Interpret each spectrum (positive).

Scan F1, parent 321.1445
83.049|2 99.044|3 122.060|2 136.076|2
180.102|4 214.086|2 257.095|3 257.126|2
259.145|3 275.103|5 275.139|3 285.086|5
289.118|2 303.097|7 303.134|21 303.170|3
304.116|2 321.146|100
Composition C16H21N2O5+; not identified further. (p = 0.98). Observed at 128 s.
Peaks: 83.049 C5H7O+; 99.044 C5H7O2+; 122.060 C7H8NO+; 136.076 C8H10NO+; 180.102 C10H14NO2+; 214.086 C13H12NO2+; 257.126 C12H19NO5+•; 259.145 C15H19N2O2+ (loss of CH2O3); 275.103 C14H15N2O4+ (loss of C2H6O); 275.139 C15H19N2O3+ (loss of CH2O2); 289.118 C15H17N2O4+ (loss of CH4O); 303.134 C16H19N2O4+ (loss of H2O); 321.146 C16H21N2O5+ (precursor)

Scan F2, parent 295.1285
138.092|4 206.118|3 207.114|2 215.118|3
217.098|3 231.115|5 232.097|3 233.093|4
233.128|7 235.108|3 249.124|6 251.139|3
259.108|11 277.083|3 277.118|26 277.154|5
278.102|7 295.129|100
Composition C14H19N2O5+; not identified further. (p = 1.00). Observed at 128 s.
Peaks: 138.092 C8H12NO+; 206.118 C12H16NO2+ (loss of C2H3NO3); 207.114 C11H15N2O2+ (loss of C3H4O3); 215.118 C13H15N2O+ (loss of CH4O4); 217.098 C12H13N2O2+ (loss of C2H6O3); 232.097 C13H14NO3+ (loss of CH5NO2); 233.128 C13H17N2O2+ (loss of CH2O3); 235.108 C12H15N2O3+ (loss of C2H4O2); 249.124 C13H17N2O3+ (loss of CH2O2); 251.139 C13H19N2O3+ (loss of CO2); 259.108 C14H15N2O3+ (loss of 2 H2O); 277.118 C14H17N2O4+ (loss of H2O); 278.102 C14H16NO5+ (loss of NH3); 295.129 C14H19N2O5+ (precursor)

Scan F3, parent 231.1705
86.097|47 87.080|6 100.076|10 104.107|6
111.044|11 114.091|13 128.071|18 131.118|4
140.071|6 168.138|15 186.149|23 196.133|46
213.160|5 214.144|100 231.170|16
Ion C11H23N2O3+, likely [M+H]+ of C11H22N2O3; structure open. Class: Fatty Acyls. (p = 0.73). Observed at 133 s.
Peaks: 86.097 C5H12N+; 87.080 C5H11O+; 100.076 C5H10NO+; 104.107 C5H14NO+; 111.044 C6H7O2+; 114.091 C6H12NO+; 128.071 C6H10NO2+; 131.118 C6H15N2O+; 168.138 C10H18NO+ (loss of CH5NO2); 186.149 C10H20NO2+ (loss of CH3NO); 196.133 C11H18NO2+ (loss of H2O + NH3); 213.160 C11H21N2O2+ (loss of H2O); 214.144 C11H20NO3+ (loss of NH3); 231.170 C11H23N2O3+ (precursor)
Structure candidates for C11H22N2O3 [M+H]+, most likely first: NC(=O)CCCCC(=O)NCCCCCO (in silico) (14%); not listed (86%)

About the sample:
Source given for the study: environmental samples
Acquired on: Q Exactive
Method: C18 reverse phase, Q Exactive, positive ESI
Extract: solid phase extraction (PPL), methanol
Material: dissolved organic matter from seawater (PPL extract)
Dataset: Lab ETNP 2017 and 2018
